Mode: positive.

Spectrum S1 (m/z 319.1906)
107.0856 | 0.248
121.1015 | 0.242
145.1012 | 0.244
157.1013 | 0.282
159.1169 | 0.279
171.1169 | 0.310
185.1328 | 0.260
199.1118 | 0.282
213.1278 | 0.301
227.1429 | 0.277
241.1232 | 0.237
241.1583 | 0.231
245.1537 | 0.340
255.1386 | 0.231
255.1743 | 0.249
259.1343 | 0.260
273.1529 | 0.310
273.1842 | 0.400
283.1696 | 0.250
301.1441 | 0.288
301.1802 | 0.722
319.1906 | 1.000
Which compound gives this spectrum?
Composition C19H27O4+; not identified further. RT 497 s.
Fragment ions: m/z 107.0856 C8H11+; m/z 121.1015 C9H13+; m/z 145.1012 C11H13+; m/z 157.1013 C12H13+; m/z 159.1169 C12H15+; m/z 171.1169 C13H15+; m/z 185.1328 C14H17+; m/z 199.1118 C14H15O+; m/z 213.1278 C15H17O+; m/z 227.1429 C16H19O+ loss of C3H8O3; m/z 241.1232 C16H17O2+ loss of C3H10O2; m/z 241.1583 C17H21O+ loss of C2H6O3; m/z 245.1537 C16H21O2+ loss of C3H6O2; m/z 255.1386 C17H19O2+ loss of C2H8O2; m/z 255.1743 C18H23O+ loss of CH2O2 + H2O; m/z 283.1696 C19H23O2+ loss of 2 H2O; m/z 301.1802 C19H25O3+ loss of H2O; m/z 319.1906 precursor

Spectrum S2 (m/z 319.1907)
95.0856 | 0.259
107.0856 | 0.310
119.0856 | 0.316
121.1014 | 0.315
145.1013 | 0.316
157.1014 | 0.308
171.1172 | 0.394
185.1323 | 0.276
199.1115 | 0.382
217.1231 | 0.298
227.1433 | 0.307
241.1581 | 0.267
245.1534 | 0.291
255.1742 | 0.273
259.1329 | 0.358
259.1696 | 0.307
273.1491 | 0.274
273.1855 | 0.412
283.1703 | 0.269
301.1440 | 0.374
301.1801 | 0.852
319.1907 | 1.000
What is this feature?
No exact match. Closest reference: parthenolide, C=C1C(=O)OC2C1CCC(C)=CCCC1(C)OC21 ([M+H]+ 249.1485), shifted by +70.0419 (+C4H6O). That gives C19H26O4 ([M+H]+). The link is tentative. RT 491 s.
Fragment ions: m/z 95.0856 C7H11+; m/z 107.0856 C8H11+; m/z 119.0856 C9H11+; m/z 121.1014 C9H13+; m/z 145.1013 C11H13+; m/z 157.1014 C12H13+; m/z 171.1172 C13H15+; m/z 185.1323 C14H17+; m/z 199.1115 C14H15O+; m/z 217.1231 C14H17O2+; m/z 227.1433 C16H19O+ loss of C3H8O3; m/z 241.1581 C17H21O+ loss of C2H6O3; m/z 245.1534 C16H21O2+ loss of C3H6O2; m/z 255.1742 C18H23O+ loss of CH2O2 + H2O; m/z 259.1329 C16H19O3+ loss of C3H8O; m/z 259.1696 C17H23O2+ loss of C2H4O2; m/z 273.1491 C17H21O3+ loss of C2H6O; m/z 273.1855 C18H25O2+ loss of CH2O2; m/z 283.1703 C19H23O2+ loss of 2 H2O; m/z 301.1801 C19H25O3+ loss of H2O; m/z 319.1907 precursor

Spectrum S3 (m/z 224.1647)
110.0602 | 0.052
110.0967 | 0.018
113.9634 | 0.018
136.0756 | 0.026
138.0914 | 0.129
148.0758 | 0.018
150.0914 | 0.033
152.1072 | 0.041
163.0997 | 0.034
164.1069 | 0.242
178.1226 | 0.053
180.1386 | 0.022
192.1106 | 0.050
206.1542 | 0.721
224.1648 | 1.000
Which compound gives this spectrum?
C13H22NO2+; most likely C13H21NO2 as [M+H]+. No structure assigned. RT 494 s.
Fragment ions: m/z 110.0602 C6H8NO+; m/z 138.0914 C8H12NO+ loss of C5H10O; m/z 150.0914 C9H12NO+ loss of C4H10O; m/z 152.1072 C9H14NO+ loss of C4H8O; m/z 164.1069 C10H14NO+ loss of C3H8O; m/z 178.1226 C11H16NO+ loss of C2H6O; m/z 206.1542 C13H20NO+ loss of H2O; m/z 224.1648 precursor

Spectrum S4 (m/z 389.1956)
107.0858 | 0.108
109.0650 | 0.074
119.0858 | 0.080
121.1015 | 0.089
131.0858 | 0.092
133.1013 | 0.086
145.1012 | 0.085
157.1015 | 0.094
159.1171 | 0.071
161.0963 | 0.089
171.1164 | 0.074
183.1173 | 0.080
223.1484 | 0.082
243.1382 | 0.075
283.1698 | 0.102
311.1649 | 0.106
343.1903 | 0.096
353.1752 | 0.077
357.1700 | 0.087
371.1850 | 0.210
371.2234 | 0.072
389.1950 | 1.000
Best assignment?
Composition C22H29O6+; not identified further. RT 503 s.
Fragment ions: m/z 107.0858 C8H11+; m/z 109.0650 C7H9O+; m/z 119.0858 C9H11+; m/z 121.1015 C9H13+; m/z 131.0858 C10H11+; m/z 133.1013 C10H13+; m/z 145.1012 C11H13+; m/z 157.1015 C12H13+; m/z 159.1171 C12H15+; m/z 161.0963 C11H13O+; m/z 171.1164 C13H15+; m/z 183.1173 C14H15+; m/z 223.1484 C17H19+; m/z 243.1382 C16H19O2+; m/z 283.1698 C19H23O2+; m/z 311.1649 C20H23O3+ loss of C2H6O3; m/z 343.1903 C21H27O4+ loss of CH2O2; m/z 353.1752 C22H25O4+ loss of 2 H2O; m/z 357.1700 C21H25O5+ loss of CH4O; m/z 371.1850 C22H27O5+ loss of H2O; m/z 389.1950 precursor

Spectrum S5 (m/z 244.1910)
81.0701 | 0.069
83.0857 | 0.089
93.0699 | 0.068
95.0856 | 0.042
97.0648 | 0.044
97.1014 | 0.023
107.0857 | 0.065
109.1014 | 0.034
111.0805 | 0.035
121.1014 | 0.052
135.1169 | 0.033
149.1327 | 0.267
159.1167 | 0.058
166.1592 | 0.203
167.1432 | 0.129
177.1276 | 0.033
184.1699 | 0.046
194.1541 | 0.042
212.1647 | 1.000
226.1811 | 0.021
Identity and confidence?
C13H26NO3+; most likely C13H25NO3 as [M+H]+. No structure assigned. RT 504 s.
Fragment ions: m/z 81.0701 C6H9+; m/z 83.0857 C6H11+; m/z 93.0699 C7H9+; m/z 95.0856 C7H11+; m/z 97.0648 C6H9O+; m/z 107.0857 C8H11+; m/z 121.1014 C9H13+; m/z 149.1327 C11H17+ loss of C2H9NO3; m/z 159.1167 C12H15+ loss of CH11NO3; m/z 166.1592 C11H20N+ loss of C2H6O3; m/z 167.1432 C11H19O+ loss of C2H7NO2; m/z 184.1699 C11H22NO+ loss of C2H4O2; m/z 194.1541 C12H20NO+ loss of CH6O2; m/z 212.1647 C12H22NO2+ loss of CH4O

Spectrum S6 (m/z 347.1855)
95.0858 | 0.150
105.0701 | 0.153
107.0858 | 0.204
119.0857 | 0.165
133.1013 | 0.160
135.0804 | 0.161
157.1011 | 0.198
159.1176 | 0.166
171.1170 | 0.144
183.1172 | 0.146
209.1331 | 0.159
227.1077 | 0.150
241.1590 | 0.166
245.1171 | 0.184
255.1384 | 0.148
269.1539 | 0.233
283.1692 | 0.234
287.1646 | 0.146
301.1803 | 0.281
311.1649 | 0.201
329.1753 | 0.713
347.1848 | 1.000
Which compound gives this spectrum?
Composition C20H27O5+; not identified further. RT 492 s.
Fragment ions: m/z 95.0858 C7H11+; m/z 105.0701 C8H9+; m/z 107.0858 C8H11+; m/z 119.0857 C9H11+; m/z 133.1013 C10H13+; m/z 135.0804 C9H11O+; m/z 157.1011 C12H13+; m/z 159.1176 C12H15+; m/z 171.1170 C13H15+; m/z 183.1172 C14H15+; m/z 209.1331 C16H17+; m/z 227.1077 C15H15O2+; m/z 241.1590 C17H21O+; m/z 245.1171 C15H17O3+; m/z 255.1384 C17H19O2+ loss of C3H8O3; m/z 269.1539 C18H21O2+ loss of C2H6O3; m/z 283.1692 C19H23O2+ loss of CH2O2 + H2O; m/z 287.1646 C18H23O3+ loss of C2H4O2; m/z 301.1803 C19H25O3+ loss of CH2O2; m/z 311.1649 C20H23O3+ loss of 2 H2O; m/z 329.1753 C20H25O4+ loss of H2O; m/z 347.1848 precursor

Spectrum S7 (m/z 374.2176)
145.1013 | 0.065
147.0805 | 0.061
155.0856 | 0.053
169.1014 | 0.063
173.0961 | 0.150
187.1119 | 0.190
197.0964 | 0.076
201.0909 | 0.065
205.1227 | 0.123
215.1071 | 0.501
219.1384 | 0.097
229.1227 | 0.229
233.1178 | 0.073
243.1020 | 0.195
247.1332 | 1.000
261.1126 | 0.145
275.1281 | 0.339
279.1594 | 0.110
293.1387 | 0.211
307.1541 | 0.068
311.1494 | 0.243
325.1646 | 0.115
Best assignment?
C18H32NO7+; most likely C18H28O7 as [M+NH4]+. No structure assigned. RT 490 s.
Fragment ions: m/z 145.1013 C11H13+; m/z 147.0805 C10H11O+; m/z 155.0856 C12H11+; m/z 169.1014 C13H13+; m/z 173.0961 C12H13O+; m/z 187.1119 C13H15O+; m/z 197.0964 C14H13O+; m/z 201.0909 C13H13O2+; m/z 205.1227 C13H17O2+; m/z 229.1227 C15H17O2+; m/z 243.1020 C15H15O3+; m/z 247.1332 C15H19O3+; m/z 261.1126 C15H17O4+; m/z 275.1281 C16H19O4+ loss of C2H13NO3; m/z 279.1594 C16H23O4+ loss of C2H9NO3; m/z 293.1387 C16H21O5+ loss of C2H11NO2; m/z 307.1541 C17H23O5+ loss of CH9NO2; m/z 311.1494 C16H23O6+ loss of C2H9NO; m/z 325.1646 C17H25O6+ loss of CH7NO

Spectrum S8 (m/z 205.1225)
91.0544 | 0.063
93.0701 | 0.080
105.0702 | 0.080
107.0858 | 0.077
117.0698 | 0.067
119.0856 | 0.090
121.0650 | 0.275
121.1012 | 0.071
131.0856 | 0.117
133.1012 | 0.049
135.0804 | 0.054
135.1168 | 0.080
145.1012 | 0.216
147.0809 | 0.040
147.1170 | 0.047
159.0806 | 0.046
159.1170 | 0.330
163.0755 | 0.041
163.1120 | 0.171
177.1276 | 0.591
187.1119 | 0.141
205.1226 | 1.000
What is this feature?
Composition C13H17O2+; not identified further. RT 489 s.
Fragment ions: m/z 91.0544 C7H7+; m/z 93.0701 C7H9+; m/z 105.0702 C8H9+; m/z 107.0858 C8H11+ loss of C5H6O2; m/z 117.0698 C9H9+ loss of C4H8O2; m/z 119.0856 C9H11+ loss of C4H6O2; m/z 121.0650 C8H9O+ loss of C5H8O; m/z 121.1012 C9H13+ loss of C4H4O2; m/z 131.0856 C10H11+ loss of C3H6O2; m/z 133.1012 C10H13+ loss of C3H4O2; m/z 135.0804 C9H11O+ loss of C4H6O; m/z 135.1168 C10H15+ loss of C3H2O2; m/z 145.1012 C11H13+ loss of C2H4O2; m/z 147.0809 C10H11O+ loss of C3H6O; m/z 147.1170 C11H15+ loss of C2H2O2; m/z 159.0806 C11H11O+ loss of C2H6O; m/z 159.1170 C12H15+ loss of CH2O2; m/z 163.0755 C10H11O2+ loss of C3H6; m/z 163.1120 C11H15O+ loss of C2H2O; m/z 177.1276 C12H17O+ loss of CO; m/z 187.1119 C13H15O+ loss of H2O; m/z 205.1226 precursor

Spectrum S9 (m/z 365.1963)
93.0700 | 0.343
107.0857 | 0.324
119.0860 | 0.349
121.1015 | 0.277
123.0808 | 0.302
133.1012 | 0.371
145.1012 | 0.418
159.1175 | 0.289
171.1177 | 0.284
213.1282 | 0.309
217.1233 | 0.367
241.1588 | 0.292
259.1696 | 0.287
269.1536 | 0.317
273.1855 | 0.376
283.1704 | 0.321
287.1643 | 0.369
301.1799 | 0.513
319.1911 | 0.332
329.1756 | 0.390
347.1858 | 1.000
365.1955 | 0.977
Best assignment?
C20H29O6+; most likely C20H28O6 as [M+H]+. No structure assigned. RT 489 s.
Fragment ions: m/z 93.0700 C7H9+; m/z 107.0857 C8H11+; m/z 119.0860 C9H11+; m/z 121.1015 C9H13+; m/z 123.0808 C8H11O+; m/z 133.1012 C10H13+; m/z 145.1012 C11H13+; m/z 159.1175 C12H15+; m/z 171.1177 C13H15+; m/z 213.1282 C15H17O+; m/z 217.1233 C14H17O2+; m/z 241.1588 C17H21O+; m/z 259.1696 C17H23O2+; m/z 269.1536 C18H21O2+ loss of C2H8O4; m/z 273.1855 C18H25O2+ loss of C2H4O4; m/z 283.1704 C19H23O2+ loss of CH6O4; m/z 287.1643 C18H23O3+ loss of C2H6O3; m/z 301.1799 C19H25O3+ loss of CH2O2 + H2O; m/z 319.1911 C19H27O4+ loss of CH2O2; m/z 329.1756 C20H25O4+ loss of 2 H2O; m/z 347.1858 C20H27O5+ loss of H2O; m/z 365.1955 precursor

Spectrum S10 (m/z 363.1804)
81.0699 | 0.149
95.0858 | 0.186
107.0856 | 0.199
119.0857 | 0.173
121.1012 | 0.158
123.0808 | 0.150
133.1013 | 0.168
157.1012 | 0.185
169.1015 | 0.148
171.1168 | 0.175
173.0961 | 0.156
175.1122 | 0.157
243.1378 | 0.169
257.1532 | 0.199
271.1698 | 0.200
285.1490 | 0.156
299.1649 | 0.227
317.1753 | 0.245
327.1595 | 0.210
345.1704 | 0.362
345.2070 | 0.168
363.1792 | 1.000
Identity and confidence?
C20H27O6+; most likely C20H26O6 as [M+H]+. No structure assigned. RT 490 s.
Fragment ions: m/z 81.0699 C6H9+; m/z 95.0858 C7H11+; m/z 107.0856 C8H11+; m/z 119.0857 C9H11+; m/z 121.1012 C9H13+; m/z 123.0808 C8H11O+; m/z 133.1013 C10H13+; m/z 157.1012 C12H13+; m/z 169.1015 C13H13+; m/z 171.1168 C13H15+; m/z 173.0961 C12H13O+; m/z 175.1122 C12H15O+; m/z 243.1378 C16H19O2+; m/z 257.1532 C17H21O2+; m/z 271.1698 C18H23O2+ loss of C2H4O4; m/z 285.1490 C18H21O3+ loss of C2H6O3; m/z 299.1649 C19H23O3+ loss of CH2O2 + H2O; m/z 317.1753 C19H25O4+ loss of CH2O2; m/z 327.1595 C20H23O4+ loss of 2 H2O; m/z 345.1704 C20H25O5+ loss of H2O; m/z 363.1792 precursor

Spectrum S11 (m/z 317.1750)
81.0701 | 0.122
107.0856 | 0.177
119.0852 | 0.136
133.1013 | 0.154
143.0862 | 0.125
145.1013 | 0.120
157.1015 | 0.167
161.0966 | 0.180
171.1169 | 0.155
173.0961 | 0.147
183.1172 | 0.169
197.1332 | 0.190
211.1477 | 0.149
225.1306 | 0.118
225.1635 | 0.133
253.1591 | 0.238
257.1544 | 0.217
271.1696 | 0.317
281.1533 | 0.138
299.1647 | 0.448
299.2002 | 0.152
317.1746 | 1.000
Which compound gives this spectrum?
Composition C19H25O4+; not identified further. RT 492 s.
Fragment ions: m/z 81.0701 C6H9+; m/z 107.0856 C8H11+; m/z 119.0852 C9H11+; m/z 133.1013 C10H13+; m/z 143.0862 C11H11+; m/z 145.1013 C11H13+; m/z 157.1015 C12H13+; m/z 161.0966 C11H13O+; m/z 171.1169 C13H15+; m/z 173.0961 C12H13O+; m/z 183.1172 C14H15+; m/z 197.1332 C15H17+; m/z 211.1477 C16H19+; m/z 225.1635 C17H21+ loss of C2H4O4; m/z 253.1591 C18H21O+ loss of CH2O2 + H2O; m/z 257.1544 C17H21O2+ loss of C2H4O2; m/z 271.1696 C18H23O2+ loss of CH2O2; m/z 281.1533 C19H21O2+ loss of 2 H2O; m/z 299.1647 C19H23O3+ loss of H2O; m/z 317.1746 precursor

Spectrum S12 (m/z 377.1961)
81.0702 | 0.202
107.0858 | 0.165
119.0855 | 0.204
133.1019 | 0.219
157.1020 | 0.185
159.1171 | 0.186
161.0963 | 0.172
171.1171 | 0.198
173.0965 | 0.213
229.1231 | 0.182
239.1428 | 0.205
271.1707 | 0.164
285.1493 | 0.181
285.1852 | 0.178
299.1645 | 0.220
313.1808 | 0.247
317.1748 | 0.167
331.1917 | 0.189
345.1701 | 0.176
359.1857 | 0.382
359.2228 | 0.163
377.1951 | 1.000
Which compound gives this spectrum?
C21H29O6+; most likely C21H28O6 as [M+H]+. No structure assigned. RT 502 s.
Fragment ions: m/z 81.0702 C6H9+; m/z 107.0858 C8H11+; m/z 119.0855 C9H11+; m/z 133.1019 C10H13+; m/z 157.1020 C12H13+; m/z 159.1171 C12H15+; m/z 161.0963 C11H13O+; m/z 171.1171 C13H15+; m/z 173.0965 C12H13O+; m/z 229.1231 C15H17O2+; m/z 239.1428 C17H19O+; m/z 285.1493 C18H21O3+ loss of C3H8O3; m/z 285.1852 C19H25O2+ loss of C2H4O4; m/z 299.1645 C19H23O3+ loss of C2H6O3; m/z 313.1808 C20H25O3+ loss of CH2O2 + H2O; m/z 317.1748 C19H25O4+ loss of C2H4O2; m/z 331.1917 C20H27O4+ loss of CH2O2; m/z 345.1701 C20H25O5+ loss of CH4O; m/z 359.1857 C21H27O5+ loss of H2O; m/z 377.1951 precursor

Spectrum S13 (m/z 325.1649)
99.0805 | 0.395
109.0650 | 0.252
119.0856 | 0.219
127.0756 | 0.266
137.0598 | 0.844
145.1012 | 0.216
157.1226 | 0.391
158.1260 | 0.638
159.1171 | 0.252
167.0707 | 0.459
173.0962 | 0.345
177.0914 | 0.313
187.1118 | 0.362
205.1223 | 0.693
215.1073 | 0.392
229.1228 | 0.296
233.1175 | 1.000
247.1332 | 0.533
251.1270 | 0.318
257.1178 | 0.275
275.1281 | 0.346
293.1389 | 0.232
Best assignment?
C17H25O6+; most likely C17H24O6 as [M+H]+. No structure assigned. RT 491 s.
Fragment ions: m/z 99.0805 C6H11O+; m/z 109.0650 C7H9O+; m/z 119.0856 C9H11+; m/z 127.0756 C7H11O2+; m/z 137.0598 C8H9O2+; m/z 145.1012 C11H13+; m/z 157.1226 C9H17O2+; m/z 159.1171 C12H15+; m/z 167.0707 C9H11O3+; m/z 173.0962 C12H13O+; m/z 177.0914 C11H13O2+; m/z 187.1118 C13H15O+; m/z 205.1223 C13H17O2+; m/z 215.1073 C14H15O2+; m/z 229.1228 C15H17O2+ loss of C2H8O4; m/z 233.1175 C14H17O3+ loss of C3H8O3; m/z 247.1332 C15H19O3+ loss of C2H6O3; m/z 257.1178 C16H17O3+ loss of CH8O3; m/z 275.1281 C16H19O4+ loss of CH6O2; m/z 293.1389 C16H21O5+ loss of CH4O

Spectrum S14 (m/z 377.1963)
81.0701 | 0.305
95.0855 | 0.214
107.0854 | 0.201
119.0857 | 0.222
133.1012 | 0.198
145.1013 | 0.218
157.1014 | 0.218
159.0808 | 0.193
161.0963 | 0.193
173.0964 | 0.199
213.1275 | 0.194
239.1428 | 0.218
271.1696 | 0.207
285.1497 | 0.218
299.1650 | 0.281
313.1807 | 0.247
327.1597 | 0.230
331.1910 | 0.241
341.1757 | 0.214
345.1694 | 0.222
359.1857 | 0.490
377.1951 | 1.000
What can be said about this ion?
C21H29O6+; most likely C21H28O6 as [M+H]+. No structure assigned. RT 490 s.
Fragment ions: m/z 81.0701 C6H9+; m/z 95.0855 C7H11+; m/z 107.0854 C8H11+; m/z 119.0857 C9H11+; m/z 133.1012 C10H13+; m/z 145.1013 C11H13+; m/z 157.1014 C12H13+; m/z 159.0808 C11H11O+; m/z 161.0963 C11H13O+; m/z 173.0964 C12H13O+; m/z 213.1275 C15H17O+; m/z 239.1428 C17H19O+; m/z 271.1696 C18H23O2+; m/z 285.1497 C18H21O3+ loss of C3H8O3; m/z 299.1650 C19H23O3+ loss of C2H6O3; m/z 313.1807 C20H25O3+ loss of CH2O2 + H2O; m/z 327.1597 C20H23O4+ loss of CH6O2; m/z 331.1910 C20H27O4+ loss of CH2O2; m/z 341.1757 C21H25O4+ loss of 2 H2O; m/z 345.1694 C20H25O5+ loss of CH4O; m/z 359.1857 C21H27O5+ loss of H2O; m/z 377.1951 precursor

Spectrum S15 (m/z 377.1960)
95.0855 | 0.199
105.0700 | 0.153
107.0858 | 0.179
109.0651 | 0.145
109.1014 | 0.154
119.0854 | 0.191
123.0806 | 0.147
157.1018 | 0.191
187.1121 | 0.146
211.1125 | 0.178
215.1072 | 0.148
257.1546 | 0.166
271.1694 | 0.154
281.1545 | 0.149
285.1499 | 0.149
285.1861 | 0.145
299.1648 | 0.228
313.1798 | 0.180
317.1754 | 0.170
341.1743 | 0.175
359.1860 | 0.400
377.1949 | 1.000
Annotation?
C21H29O6+; most likely C21H28O6 as [M+H]+. No structure assigned. Class: Prenol lipids. RT 496 s.
Fragment ions: m/z 95.0855 C7H11+; m/z 105.0700 C8H9+; m/z 107.0858 C8H11+; m/z 109.0651 C7H9O+; m/z 109.1014 C8H13+; m/z 119.0854 C9H11+; m/z 123.0806 C8H11O+; m/z 157.1018 C12H13+; m/z 187.1121 C13H15O+; m/z 211.1125 C15H15O+; m/z 215.1072 C14H15O2+; m/z 257.1546 C17H21O2+; m/z 271.1694 C18H23O2+; m/z 281.1545 C19H21O2+ loss of C2H8O4; m/z 285.1861 C19H25O2+ loss of C2H4O4; m/z 299.1648 C19H23O3+ loss of C2H6O3; m/z 313.1798 C20H25O3+ loss of CH2O2 + H2O; m/z 317.1754 C19H25O4+ loss of C2H4O2; m/z 341.1743 C21H25O4+ loss of 2 H2O; m/z 359.1860 C21H27O5+ loss of H2O; m/z 377.1949 precursor

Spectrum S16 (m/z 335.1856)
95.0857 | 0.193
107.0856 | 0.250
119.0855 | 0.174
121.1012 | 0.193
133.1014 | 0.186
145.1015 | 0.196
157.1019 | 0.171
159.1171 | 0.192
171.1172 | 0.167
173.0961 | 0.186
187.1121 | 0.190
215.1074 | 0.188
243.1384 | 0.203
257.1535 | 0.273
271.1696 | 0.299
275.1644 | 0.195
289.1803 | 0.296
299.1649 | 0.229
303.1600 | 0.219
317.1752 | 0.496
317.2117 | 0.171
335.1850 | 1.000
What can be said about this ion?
Composition C19H27O5+; not identified further. RT 500 s.
Fragment ions: m/z 95.0857 C7H11+; m/z 107.0856 C8H11+; m/z 119.0855 C9H11+; m/z 121.1012 C9H13+; m/z 133.1014 C10H13+; m/z 145.1015 C11H13+; m/z 157.1019 C12H13+; m/z 159.1171 C12H15+; m/z 171.1172 C13H15+; m/z 173.0961 C12H13O+; m/z 187.1121 C13H15O+; m/z 215.1074 C14H15O2+; m/z 243.1384 C16H19O2+ loss of C3H8O3; m/z 257.1535 C17H21O2+ loss of C2H6O3; m/z 271.1696 C18H23O2+ loss of CH2O2 + H2O; m/z 275.1644 C17H23O3+ loss of C2H4O2; m/z 289.1803 C18H25O3+ loss of CH2O2; m/z 299.1649 C19H23O3+ loss of 2 H2O; m/z 303.1600 C18H23O4+ loss of CH4O; m/z 317.1752 C19H25O4+ loss of H2O; m/z 335.1850 precursor

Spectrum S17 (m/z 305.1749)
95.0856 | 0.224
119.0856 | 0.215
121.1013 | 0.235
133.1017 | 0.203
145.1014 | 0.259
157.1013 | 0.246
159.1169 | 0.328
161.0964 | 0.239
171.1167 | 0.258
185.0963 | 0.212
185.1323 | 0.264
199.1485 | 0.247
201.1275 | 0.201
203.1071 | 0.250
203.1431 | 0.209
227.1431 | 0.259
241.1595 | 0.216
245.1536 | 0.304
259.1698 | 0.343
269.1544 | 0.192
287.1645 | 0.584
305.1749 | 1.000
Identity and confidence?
Composition C18H25O4+; not identified further. RT 492 s.
Fragment ions: m/z 95.0856 C7H11+; m/z 119.0856 C9H11+; m/z 121.1013 C9H13+; m/z 133.1017 C10H13+; m/z 145.1014 C11H13+; m/z 157.1013 C12H13+; m/z 159.1169 C12H15+; m/z 161.0964 C11H13O+; m/z 171.1167 C13H15+; m/z 185.0963 C13H13O+; m/z 185.1323 C14H17+; m/z 199.1485 C15H19+; m/z 201.1275 C14H17O+; m/z 203.1071 C13H15O2+; m/z 203.1431 C14H19O+; m/z 227.1431 C16H19O+ loss of C2H6O3; m/z 241.1595 C17H21O+ loss of CH2O2 + H2O; m/z 245.1536 C16H21O2+ loss of C2H4O2; m/z 259.1698 C17H23O2+ loss of CH2O2; m/z 269.1544 C18H21O2+ loss of 2 H2O; m/z 287.1645 C18H23O3+ loss of H2O; m/z 305.1749 precursor

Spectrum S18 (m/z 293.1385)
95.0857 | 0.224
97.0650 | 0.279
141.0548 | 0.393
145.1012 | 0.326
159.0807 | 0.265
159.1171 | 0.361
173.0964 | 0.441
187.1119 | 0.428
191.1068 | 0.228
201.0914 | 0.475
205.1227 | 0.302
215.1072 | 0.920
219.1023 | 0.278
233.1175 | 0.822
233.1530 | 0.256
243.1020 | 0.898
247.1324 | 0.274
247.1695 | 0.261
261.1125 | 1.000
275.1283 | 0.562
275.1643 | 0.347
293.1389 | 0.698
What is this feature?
Composition C16H21O5+; not identified further. RT 499 s.
Fragment ions: m/z 95.0857 C7H11+; m/z 97.0650 C6H9O+; m/z 141.0548 C7H9O3+; m/z 145.1012 C11H13+; m/z 159.0807 C11H11O+; m/z 159.1171 C12H15+; m/z 173.0964 C12H13O+; m/z 187.1119 C13H15O+; m/z 191.1068 C12H15O2+; m/z 201.0914 C13H13O2+ loss of C3H8O3; m/z 205.1227 C13H17O2+ loss of C3H4O3; m/z 215.1072 C14H15O2+ loss of C2H6O3; m/z 219.1023 C13H15O3+ loss of C3H6O2; m/z 233.1175 C14H17O3+ loss of C2H4O2; m/z 243.1020 C15H15O3+ loss of CH6O2; m/z 247.1324 C15H19O3+ loss of CH2O2; m/z 261.1125 C15H17O4+ loss of CH4O; m/z 275.1283 C16H19O4+ loss of H2O; m/z 293.1389 precursor

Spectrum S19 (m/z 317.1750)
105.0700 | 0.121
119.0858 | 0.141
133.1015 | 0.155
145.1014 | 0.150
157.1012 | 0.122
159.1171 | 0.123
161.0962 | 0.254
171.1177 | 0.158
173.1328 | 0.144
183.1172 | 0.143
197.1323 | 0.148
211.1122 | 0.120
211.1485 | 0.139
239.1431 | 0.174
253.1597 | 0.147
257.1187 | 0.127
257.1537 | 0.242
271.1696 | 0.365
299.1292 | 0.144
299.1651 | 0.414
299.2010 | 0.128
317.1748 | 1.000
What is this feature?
Composition C19H25O4+; not identified further. RT 500 s.
Fragment ions: m/z 105.0700 C8H9+; m/z 119.0858 C9H11+; m/z 133.1015 C10H13+; m/z 145.1014 C11H13+; m/z 157.1012 C12H13+; m/z 159.1171 C12H15+; m/z 161.0962 C11H13O+; m/z 171.1177 C13H15+; m/z 173.1328 C13H17+; m/z 183.1172 C14H15+; m/z 197.1323 C15H17+; m/z 211.1122 C15H15O+; m/z 211.1485 C16H19+; m/z 239.1431 C17H19O+ loss of C2H6O3; m/z 253.1597 C18H21O+ loss of CH2O2 + H2O; m/z 257.1537 C17H21O2+ loss of C2H4O2; m/z 271.1696 C18H23O2+ loss of CH2O2; m/z 299.1651 C19H23O3+ loss of H2O; m/z 317.1748 precursor

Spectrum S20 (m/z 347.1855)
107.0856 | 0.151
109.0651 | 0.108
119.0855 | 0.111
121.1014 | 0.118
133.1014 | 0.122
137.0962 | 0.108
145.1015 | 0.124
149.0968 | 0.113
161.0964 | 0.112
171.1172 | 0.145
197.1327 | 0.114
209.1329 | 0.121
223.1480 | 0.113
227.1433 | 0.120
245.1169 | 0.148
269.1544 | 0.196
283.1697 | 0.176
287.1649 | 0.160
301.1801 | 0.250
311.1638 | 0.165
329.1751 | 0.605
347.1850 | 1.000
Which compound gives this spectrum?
Composition C20H27O5+; not identified further. RT 499 s.
Fragment ions: m/z 107.0856 C8H11+; m/z 109.0651 C7H9O+; m/z 119.0855 C9H11+; m/z 121.1014 C9H13+; m/z 133.1014 C10H13+; m/z 137.0962 C9H13O+; m/z 145.1015 C11H13+; m/z 149.0968 C10H13O+; m/z 161.0964 C11H13O+; m/z 171.1172 C13H15+; m/z 197.1327 C15H17+; m/z 209.1329 C16H17+; m/z 223.1480 C17H19+; m/z 227.1433 C16H19O+; m/z 245.1169 C15H17O3+; m/z 269.1544 C18H21O2+ loss of C2H6O3; m/z 283.1697 C19H23O2+ loss of CH2O2 + H2O; m/z 287.1649 C18H23O3+ loss of C2H4O2; m/z 301.1801 C19H25O3+ loss of CH2O2; m/z 311.1638 C20H23O3+ loss of 2 H2O; m/z 329.1751 C20H25O4+ loss of H2O; m/z 347.1850 precursor

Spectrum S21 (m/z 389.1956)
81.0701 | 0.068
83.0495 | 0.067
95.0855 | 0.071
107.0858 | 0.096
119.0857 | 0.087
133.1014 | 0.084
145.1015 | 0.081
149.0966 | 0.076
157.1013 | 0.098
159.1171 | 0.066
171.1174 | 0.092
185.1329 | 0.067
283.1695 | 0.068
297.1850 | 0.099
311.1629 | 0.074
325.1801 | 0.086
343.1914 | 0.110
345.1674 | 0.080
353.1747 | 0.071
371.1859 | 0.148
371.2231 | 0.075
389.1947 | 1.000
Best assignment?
Composition C22H29O6+; not identified further. RT 488 s.
Fragment ions: m/z 81.0701 C6H9+; m/z 83.0495 C5H7O+; m/z 95.0855 C7H11+; m/z 107.0858 C8H11+; m/z 119.0857 C9H11+; m/z 133.1014 C10H13+; m/z 145.1015 C11H13+; m/z 149.0966 C10H13O+; m/z 157.1013 C12H13+; m/z 159.1171 C12H15+; m/z 171.1174 C13H15+; m/z 185.1329 C14H17+; m/z 283.1695 C19H23O2+; m/z 297.1850 C20H25O2+ loss of C2H4O4; m/z 325.1801 C21H25O3+ loss of CH2O2 + H2O; m/z 343.1914 C21H27O4+ loss of CH2O2; m/z 353.1747 C22H25O4+ loss of 2 H2O; m/z 371.1859 C22H27O5+ loss of H2O; m/z 389.1947 precursor

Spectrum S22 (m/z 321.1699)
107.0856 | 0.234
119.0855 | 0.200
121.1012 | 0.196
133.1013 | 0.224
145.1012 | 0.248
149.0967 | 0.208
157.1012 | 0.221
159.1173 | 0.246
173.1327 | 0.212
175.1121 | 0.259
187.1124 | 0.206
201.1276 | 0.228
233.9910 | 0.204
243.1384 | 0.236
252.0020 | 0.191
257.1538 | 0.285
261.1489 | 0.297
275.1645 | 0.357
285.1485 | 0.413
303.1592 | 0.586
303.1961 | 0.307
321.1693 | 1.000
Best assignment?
C18H25O5+; most likely C18H24O5 as [M+H]+. No structure assigned. RT 504 s.
Fragment ions: m/z 107.0856 C8H11+; m/z 119.0855 C9H11+; m/z 121.1012 C9H13+; m/z 133.1013 C10H13+; m/z 145.1012 C11H13+; m/z 149.0967 C10H13O+; m/z 157.1012 C12H13+; m/z 159.1173 C12H15+; m/z 173.1327 C13H17+; m/z 175.1121 C12H15O+; m/z 187.1124 C13H15O+; m/z 201.1276 C14H17O+; m/z 243.1384 C16H19O2+ loss of C2H6O3; m/z 257.1538 C17H21O2+ loss of CH2O2 + H2O; m/z 261.1489 C16H21O3+ loss of C2H4O2; m/z 275.1645 C17H23O3+ loss of CH2O2; m/z 285.1485 C18H21O3+ loss of 2 H2O; m/z 303.1592 C18H23O4+ loss of H2O; m/z 321.1693 precursor

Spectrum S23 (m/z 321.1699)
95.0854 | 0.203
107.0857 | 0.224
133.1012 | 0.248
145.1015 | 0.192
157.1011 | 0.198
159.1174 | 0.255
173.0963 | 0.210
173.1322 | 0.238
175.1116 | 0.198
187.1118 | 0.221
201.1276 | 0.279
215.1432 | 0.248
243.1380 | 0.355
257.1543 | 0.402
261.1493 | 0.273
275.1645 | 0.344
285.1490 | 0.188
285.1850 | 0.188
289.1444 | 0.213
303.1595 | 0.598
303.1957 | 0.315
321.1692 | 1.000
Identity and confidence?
C18H25O5+; most likely C18H24O5 as [M+H]+. No structure assigned. RT 491 s.
Fragment ions: m/z 95.0854 C7H11+; m/z 107.0857 C8H11+; m/z 133.1012 C10H13+; m/z 145.1015 C11H13+; m/z 157.1011 C12H13+; m/z 159.1174 C12H15+; m/z 173.0963 C12H13O+; m/z 173.1322 C13H17+; m/z 175.1116 C12H15O+; m/z 187.1118 C13H15O+; m/z 201.1276 C14H17O+; m/z 215.1432 C15H19O+; m/z 243.1380 C16H19O2+ loss of C2H6O3; m/z 257.1543 C17H21O2+ loss of CH2O2 + H2O; m/z 261.1493 C16H21O3+ loss of C2H4O2; m/z 275.1645 C17H23O3+ loss of CH2O2; m/z 285.1490 C18H21O3+ loss of 2 H2O; m/z 289.1444 C17H21O4+ loss of CH4O; m/z 303.1595 C18H23O4+ loss of H2O; m/z 321.1692 precursor

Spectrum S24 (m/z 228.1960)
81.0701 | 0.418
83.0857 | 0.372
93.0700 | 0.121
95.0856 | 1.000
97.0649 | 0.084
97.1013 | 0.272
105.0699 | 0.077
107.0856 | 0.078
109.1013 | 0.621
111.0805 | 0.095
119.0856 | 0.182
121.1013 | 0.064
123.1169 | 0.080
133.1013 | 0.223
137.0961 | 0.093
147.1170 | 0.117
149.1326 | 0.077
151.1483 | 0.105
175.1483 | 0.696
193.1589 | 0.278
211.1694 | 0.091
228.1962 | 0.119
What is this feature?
Composition C13H26NO2+; not identified further. RT 494 s.
Fragment ions: m/z 81.0701 C6H9+; m/z 83.0857 C6H11+; m/z 93.0700 C7H9+; m/z 95.0856 C7H11+; m/z 97.0649 C6H9O+; m/z 97.1013 C7H13+; m/z 105.0699 C8H9+; m/z 107.0856 C8H11+; m/z 109.1013 C8H13+; m/z 111.0805 C7H11O+; m/z 119.0856 C9H11+; m/z 121.1013 C9H13+; m/z 123.1169 C9H15+; m/z 133.1013 C10H13+ loss of C3H13NO2; m/z 147.1170 C11H15+ loss of C2H11NO2; m/z 149.1326 C11H17+ loss of C2H9NO2; m/z 151.1483 C11H19+ loss of C2H7NO2; m/z 175.1483 C13H19+ loss of 2 H2O + NH3; m/z 193.1589 C13H21O+ loss of H2O + NH3; m/z 211.1694 C13H23O2+ loss of NH3; m/z 228.1962 precursor

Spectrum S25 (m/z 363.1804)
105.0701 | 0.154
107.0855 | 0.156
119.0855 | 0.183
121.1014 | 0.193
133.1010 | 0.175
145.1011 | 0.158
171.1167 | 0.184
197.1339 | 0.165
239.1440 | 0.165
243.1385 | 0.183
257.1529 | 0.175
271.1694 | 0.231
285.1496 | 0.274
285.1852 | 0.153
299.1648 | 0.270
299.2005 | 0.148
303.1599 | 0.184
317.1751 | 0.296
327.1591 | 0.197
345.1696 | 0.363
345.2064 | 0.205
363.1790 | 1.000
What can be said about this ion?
C20H27O6+; most likely C20H26O6 as [M+H]+. No structure assigned. RT 496 s.
Fragment ions: m/z 105.0701 C8H9+; m/z 107.0855 C8H11+; m/z 119.0855 C9H11+; m/z 121.1014 C9H13+; m/z 133.1010 C10H13+; m/z 145.1011 C11H13+; m/z 171.1167 C13H15+; m/z 239.1440 C17H19O+; m/z 243.1385 C16H19O2+; m/z 257.1529 C17H21O2+; m/z 271.1694 C18H23O2+ loss of C2H4O4; m/z 285.1496 C18H21O3+ loss of C2H6O3; m/z 285.1852 C19H25O2+ loss of CH2O4; m/z 299.1648 C19H23O3+ loss of CH2O2 + H2O; m/z 303.1599 C18H23O4+ loss of C2H4O2; m/z 317.1751 C19H25O4+ loss of CH2O2; m/z 327.1591 C20H23O4+ loss of 2 H2O; m/z 345.1696 C20H25O5+ loss of H2O; m/z 363.1790 precursor

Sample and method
Source given for the study: environmental samples
Mass spectrometer: Q Exactive
Sample: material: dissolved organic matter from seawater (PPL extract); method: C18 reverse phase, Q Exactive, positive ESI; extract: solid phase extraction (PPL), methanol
Dataset: Lab ETNP 2017 and 2018
